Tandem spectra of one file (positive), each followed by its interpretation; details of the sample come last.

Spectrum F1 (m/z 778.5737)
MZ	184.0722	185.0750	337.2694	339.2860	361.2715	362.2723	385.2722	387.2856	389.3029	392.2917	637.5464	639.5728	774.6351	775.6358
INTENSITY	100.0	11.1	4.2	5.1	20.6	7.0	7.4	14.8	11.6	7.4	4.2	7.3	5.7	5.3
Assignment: Composition C45H81NO7P+; not identified further. Likely class: Glycerophospholipids. Retention 8.4 min.
Peak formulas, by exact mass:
339.2860 C21H39O3+
361.2715 C23H37O3+
385.2722 C25H37O3+
387.2856 C25H39O3+
389.3029 C25H41O3+

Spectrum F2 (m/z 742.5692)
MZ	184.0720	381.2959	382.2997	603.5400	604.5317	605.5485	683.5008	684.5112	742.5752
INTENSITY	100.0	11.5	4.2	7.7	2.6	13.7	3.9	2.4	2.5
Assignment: C42H81NO7P+; most likely C42H80NO7P as [M+H]+. No structure assigned. Likely class: Glycerophospholipids. Retention 9.1 min.
Peak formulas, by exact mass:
381.2959 C23H41O4+
605.5485 C39H73O4+
742.5752 C42H81NO7P+ (precursor)

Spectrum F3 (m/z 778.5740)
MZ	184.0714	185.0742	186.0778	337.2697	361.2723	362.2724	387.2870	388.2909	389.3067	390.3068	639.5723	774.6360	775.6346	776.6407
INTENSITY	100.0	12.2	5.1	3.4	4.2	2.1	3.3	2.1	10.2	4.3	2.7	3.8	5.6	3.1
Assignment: Composition C45H81NO7P+; not identified further. Likely class: Glycerophospholipids. Retention 9.5 min.
Peak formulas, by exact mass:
361.2723 C23H37O3+
389.3067 C28H39N+•

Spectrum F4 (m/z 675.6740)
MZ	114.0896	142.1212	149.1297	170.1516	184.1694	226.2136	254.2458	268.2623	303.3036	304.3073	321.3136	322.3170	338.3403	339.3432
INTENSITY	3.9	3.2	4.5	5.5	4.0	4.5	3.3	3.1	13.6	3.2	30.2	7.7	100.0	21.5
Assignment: Composition C44H87N2O2+; not identified further. Likely class: Fatty Acyls. Retention 9.8 min.
Peak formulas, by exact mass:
303.3036 C22H39+
321.3136 C22H41O+
338.3403 C22H44NO+

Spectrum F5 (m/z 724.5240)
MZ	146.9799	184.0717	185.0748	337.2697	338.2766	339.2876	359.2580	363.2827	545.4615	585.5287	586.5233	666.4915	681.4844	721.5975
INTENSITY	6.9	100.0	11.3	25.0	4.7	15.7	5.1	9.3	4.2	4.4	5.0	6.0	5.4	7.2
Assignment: Composition C41H75NO7P+; not identified further. Likely class: Glycerophospholipids. Retention 10.2 min.
Peak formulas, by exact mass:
337.2697 C21H37O3+
339.2876 C21H39O3+
681.4844 C39H70O7P+ (loss of C2H5N)

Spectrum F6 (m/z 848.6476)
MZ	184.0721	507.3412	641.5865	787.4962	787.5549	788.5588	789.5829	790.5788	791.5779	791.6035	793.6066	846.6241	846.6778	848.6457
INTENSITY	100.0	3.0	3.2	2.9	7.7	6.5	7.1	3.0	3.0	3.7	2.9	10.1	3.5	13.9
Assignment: ether phosphatidylcholine; PC O-42:6; C50H90NO7P; [M+H]+. Retention 10.4 min.

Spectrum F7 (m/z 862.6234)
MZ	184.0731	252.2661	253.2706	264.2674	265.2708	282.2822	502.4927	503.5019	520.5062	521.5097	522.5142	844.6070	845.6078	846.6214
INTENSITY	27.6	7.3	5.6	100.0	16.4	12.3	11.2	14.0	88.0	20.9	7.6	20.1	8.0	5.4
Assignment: [M+H]+ of Hex2Cer 18:1;O2/16:0, C46H87NO13; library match, given at the level the spectrum supports. Compound class: dihexosylceramide. Retention 10.6 min.
Peak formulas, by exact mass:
252.2661 C17H34N+
264.2674 C18H34N+
520.5062 C34H66NO2+

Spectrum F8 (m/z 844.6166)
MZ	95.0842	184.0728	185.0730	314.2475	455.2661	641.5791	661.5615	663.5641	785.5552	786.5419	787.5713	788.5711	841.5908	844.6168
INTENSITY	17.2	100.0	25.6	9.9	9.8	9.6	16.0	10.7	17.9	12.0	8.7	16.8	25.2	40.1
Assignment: Level 3: PC O-42:8 | C50H86NO7P | [M+H]+. Retention 10.8 min.
Peak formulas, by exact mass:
95.0842 C7H11+
455.2661 C28H40O3P+
641.5791 C43H77O3+
661.5615 C42H78O3P+
786.5419 C46H77NO7P+ (loss of C4H10)
844.6168 C50H87NO7P+ (precursor)

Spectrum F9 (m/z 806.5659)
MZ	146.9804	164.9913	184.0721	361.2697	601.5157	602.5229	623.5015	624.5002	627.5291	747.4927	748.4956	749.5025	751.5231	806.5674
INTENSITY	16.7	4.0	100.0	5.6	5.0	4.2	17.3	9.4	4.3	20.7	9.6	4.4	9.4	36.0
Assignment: C46H81NO8P+; most likely C46H80NO8P as [M+H]+. No structure assigned. Likely class: Glycerophospholipids. Retention 10.9 min.
Peak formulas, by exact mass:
361.2697 C23H37O3+
601.5157 C39H69O4+
627.5291 C41H71O4+
747.4927 C43H72O8P+ (loss of C3H9N)
749.5025 C43H74O8P+ (loss of C3H7N)
751.5231 C43H76O8P+ (loss of C3H5N)

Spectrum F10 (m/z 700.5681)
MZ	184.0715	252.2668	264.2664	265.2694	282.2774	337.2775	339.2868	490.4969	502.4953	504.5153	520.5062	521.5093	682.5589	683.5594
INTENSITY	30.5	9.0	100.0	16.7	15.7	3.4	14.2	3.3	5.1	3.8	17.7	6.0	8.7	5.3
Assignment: Fragments are those of a hexosylceramide. Mass fits HexCer 18:1;O2/16:0, C40H77NO8, as [M+H]+. Retention 11.0 min.
Peak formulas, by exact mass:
252.2668 C17H34N+
264.2664 C18H34N+
282.2774 C18H36NO+
339.2868 C21H39O3+
502.4953 C34H64NO+
520.5062 C34H66NO2+
682.5589 C40H76NO7+ (loss of H2O)

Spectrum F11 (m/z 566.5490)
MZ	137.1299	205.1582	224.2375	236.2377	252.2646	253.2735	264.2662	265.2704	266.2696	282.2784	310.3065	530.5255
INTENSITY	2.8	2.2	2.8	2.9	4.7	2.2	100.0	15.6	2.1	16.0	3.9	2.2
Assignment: Fragments are those of a ceramide. Mass fits Cer 18:1;O2/18:0, C36H71NO3, as [M+H]+. Double-bond positions are not determined. Retention 11.1 min.
Peak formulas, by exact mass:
264.2662 C18H34N+
282.2784 C18H36NO+

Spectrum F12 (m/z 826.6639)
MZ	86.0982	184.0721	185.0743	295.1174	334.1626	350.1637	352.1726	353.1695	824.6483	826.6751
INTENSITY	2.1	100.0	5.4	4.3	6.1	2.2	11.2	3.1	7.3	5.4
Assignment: ether phosphatidylcholine; PC O-40:3; C48H92NO7P; [M+H]+. Retention 11.2 min.

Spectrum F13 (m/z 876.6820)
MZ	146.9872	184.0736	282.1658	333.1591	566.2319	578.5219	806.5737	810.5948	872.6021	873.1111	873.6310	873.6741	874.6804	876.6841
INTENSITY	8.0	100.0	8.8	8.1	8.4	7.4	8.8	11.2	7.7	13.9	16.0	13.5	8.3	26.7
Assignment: Level 3: PC O-44:6 | C52H94NO7P | [M+H]+. Retention 11.2 min.
Peak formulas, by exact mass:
333.1591 C19H26O3P+
578.5219 C33H73NO4P+

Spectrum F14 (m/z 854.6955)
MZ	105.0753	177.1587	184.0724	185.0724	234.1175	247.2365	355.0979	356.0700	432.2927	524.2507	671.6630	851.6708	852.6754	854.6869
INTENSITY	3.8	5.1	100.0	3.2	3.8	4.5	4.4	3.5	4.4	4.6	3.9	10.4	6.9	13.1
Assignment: Lipid: PC O-42:3 (C50H96NO7P, [M+H]+). Sum composition; the individual chains are not resolved. Retention 11.6 min.

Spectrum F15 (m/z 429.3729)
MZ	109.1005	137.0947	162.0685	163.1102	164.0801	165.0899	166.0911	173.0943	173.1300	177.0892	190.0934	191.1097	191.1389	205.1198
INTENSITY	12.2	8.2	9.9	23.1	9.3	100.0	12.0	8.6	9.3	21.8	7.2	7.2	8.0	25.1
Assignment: Composition C29H49O2+; not identified further. Retention 11.8 min.
Peak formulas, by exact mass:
109.1005 C8H13+
137.0947 C9H13O+
163.1102 C11H15O+
165.0899 C10H13O2+
173.0943 C12H13O+
177.0892 C11H13O2+
205.1198 C13H17O2+

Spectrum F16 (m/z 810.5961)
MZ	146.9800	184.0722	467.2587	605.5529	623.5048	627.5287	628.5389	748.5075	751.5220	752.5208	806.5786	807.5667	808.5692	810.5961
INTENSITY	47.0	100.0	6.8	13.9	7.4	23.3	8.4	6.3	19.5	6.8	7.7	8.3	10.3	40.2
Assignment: Composition C44H86NNaO8P+; not identified further. Likely class: Glycerophospholipids. Retention 12.0 min.
Peak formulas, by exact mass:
146.9800 C2H5NaO4P+
751.5220 C41H77NaO8P+ (loss of C3H9N)
810.5961 C44H86NNaO8P+ (precursor)

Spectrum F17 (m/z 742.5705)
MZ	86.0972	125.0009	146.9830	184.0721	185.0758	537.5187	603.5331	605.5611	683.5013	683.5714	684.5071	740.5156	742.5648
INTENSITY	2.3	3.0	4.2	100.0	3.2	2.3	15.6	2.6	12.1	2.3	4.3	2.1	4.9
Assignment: C42H81NO7P+; most likely C42H80NO7P as [M+H]+. No structure assigned. Likely class: Glycerophospholipids. Retention 12.0 min.
Peak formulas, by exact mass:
146.9830 C4H4O4P+
603.5331 C39H71O4+
742.5648 C42H81NO7P+ (precursor)

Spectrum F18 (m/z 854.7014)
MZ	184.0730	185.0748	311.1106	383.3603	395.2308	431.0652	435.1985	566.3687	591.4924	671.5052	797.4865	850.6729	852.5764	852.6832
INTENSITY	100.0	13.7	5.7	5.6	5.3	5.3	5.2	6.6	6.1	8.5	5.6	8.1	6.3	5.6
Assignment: [M+H]+ of PC O-42:3, C50H96NO7P (rule-based lipid annotation). Retention 12.3 min.
Peak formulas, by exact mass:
395.2308 C22H36O4P+

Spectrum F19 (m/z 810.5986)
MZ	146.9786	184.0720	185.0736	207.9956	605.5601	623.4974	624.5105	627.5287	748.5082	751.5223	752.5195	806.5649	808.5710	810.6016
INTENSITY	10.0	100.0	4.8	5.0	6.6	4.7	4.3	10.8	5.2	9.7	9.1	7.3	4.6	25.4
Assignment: Composition C44H86NNaO8P+; not identified further. Likely class: Glycerophospholipids. Retention 12.5 min.
Peak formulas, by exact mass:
207.9956 C3H8NNaO6P+
751.5223 C41H77NaO8P+ (loss of C3H9N)
810.6016 C44H86NNaO8P+ (precursor)

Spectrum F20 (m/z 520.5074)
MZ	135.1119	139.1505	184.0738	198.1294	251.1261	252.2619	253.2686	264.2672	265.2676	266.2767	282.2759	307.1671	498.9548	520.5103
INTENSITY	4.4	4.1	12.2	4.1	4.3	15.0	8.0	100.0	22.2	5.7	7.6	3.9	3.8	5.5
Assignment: Cer 18:1;O2/16:0, C34H67NO3, [M+H-H2O]+; ceramide by its class-specific fragments. Retention 12.5 min.
Peak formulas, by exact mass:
264.2672 C18H34N+
282.2759 C18H36NO+
520.5103 C34H66NO2+ (precursor)

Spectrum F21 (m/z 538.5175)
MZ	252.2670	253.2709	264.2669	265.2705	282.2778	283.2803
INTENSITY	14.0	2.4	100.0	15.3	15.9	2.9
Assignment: [M+H]+ of Cer 18:1;O2/16:0, C34H67NO3 (rule-based lipid annotation). Retention 12.6 min.
Peak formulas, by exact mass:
252.2670 C17H34N+
264.2669 C18H34N+
282.2778 C18H36NO+

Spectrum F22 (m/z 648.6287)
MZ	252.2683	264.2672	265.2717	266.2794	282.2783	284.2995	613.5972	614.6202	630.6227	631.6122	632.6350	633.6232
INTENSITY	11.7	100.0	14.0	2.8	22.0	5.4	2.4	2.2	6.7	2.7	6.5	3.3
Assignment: Fragments are those of a ceramide. Mass fits Cer 18:1;O2/24:1, C42H81NO3, as [M+H]+. Retention 12.7 min.
Peak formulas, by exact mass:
252.2683 C17H34N+
264.2672 C18H34N+
282.2783 C18H36NO+

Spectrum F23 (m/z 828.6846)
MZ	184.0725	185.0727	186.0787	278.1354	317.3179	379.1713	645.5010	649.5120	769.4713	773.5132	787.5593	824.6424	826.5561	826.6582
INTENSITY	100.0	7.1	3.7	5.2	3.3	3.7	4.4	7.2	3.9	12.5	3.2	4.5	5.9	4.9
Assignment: [M+H]+ of PC O-40:2, C48H94NO7P (rule-based lipid annotation). Only the total of carbons and double bonds is known. Retention 12.8 min.
Peak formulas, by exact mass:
278.1354 C15H20NO4+
649.5120 C36H74O7P+

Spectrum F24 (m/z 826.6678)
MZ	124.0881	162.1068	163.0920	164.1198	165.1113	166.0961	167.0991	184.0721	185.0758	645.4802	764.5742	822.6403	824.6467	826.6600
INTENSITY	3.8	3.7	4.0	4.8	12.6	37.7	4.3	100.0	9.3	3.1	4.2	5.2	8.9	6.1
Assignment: Level 3: PC O-40:3 | C48H92NO7P | [M+H]+. Retention 13.1 min.
Peak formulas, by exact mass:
165.1113 C7H17O4+
826.6600 C48H93NO7P+ (precursor)

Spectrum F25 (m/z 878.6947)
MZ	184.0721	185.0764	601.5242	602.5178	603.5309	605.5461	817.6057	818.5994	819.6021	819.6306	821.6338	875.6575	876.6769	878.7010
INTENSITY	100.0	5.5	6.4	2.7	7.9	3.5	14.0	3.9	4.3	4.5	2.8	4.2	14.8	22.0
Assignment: [M+H]+ of PC O-44:5, C52H96NO7P (rule-based lipid annotation). Sum composition; the individual chains are not resolved. Retention 13.2 min.
Peak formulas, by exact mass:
603.5309 C39H71O4+
878.7010 C52H97NO7P+ (precursor)

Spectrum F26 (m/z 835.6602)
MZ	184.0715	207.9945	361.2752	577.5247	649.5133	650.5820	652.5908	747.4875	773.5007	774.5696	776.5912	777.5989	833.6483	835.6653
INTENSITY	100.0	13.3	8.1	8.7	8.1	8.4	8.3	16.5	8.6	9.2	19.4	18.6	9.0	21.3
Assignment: Composition C47H93N2NaO6P+; not identified further. Likely class: Sphingolipids. Retention 13.2 min.
Peak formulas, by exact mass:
776.5912 C44H84NNaO6P+ (loss of C3H9N)
835.6653 C47H93N2NaO6P+ (precursor)

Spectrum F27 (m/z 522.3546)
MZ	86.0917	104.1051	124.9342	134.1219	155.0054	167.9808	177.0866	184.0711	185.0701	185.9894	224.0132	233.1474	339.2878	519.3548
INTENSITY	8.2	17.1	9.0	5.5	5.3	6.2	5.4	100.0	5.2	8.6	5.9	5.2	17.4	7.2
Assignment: Lipid: LPC 18:1 (C26H52NO7P, [M+H]+). Double-bond position and branching are not determined. Retention 13.3 min.
Peak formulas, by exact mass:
339.2878 C21H39O3+

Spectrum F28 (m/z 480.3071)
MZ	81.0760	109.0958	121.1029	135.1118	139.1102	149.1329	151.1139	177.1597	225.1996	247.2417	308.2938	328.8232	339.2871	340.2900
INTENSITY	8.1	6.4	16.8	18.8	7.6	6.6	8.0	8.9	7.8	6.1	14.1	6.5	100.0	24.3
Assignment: lysophosphatidylethanolamine; LPE 18:1; C23H46NO7P; [M+H]+. Double-bond position and branching are not determined. Retention 13.3 min.
Peak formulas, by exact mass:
139.1102 C9H15O+
247.2417 C18H31+
308.2938 C20H38NO+
339.2871 C21H39O3+

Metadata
Organism or sample type: Homo sapiens
MS platform: maXis
Study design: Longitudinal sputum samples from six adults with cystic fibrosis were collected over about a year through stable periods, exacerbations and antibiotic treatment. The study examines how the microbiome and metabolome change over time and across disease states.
Clinical group: cystic fibrosis
Material: sputum
Extract: ethyl acetate and methanol
Method: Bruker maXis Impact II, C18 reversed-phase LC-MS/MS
Study: Longitudinal CF Sputum Samples
Accession: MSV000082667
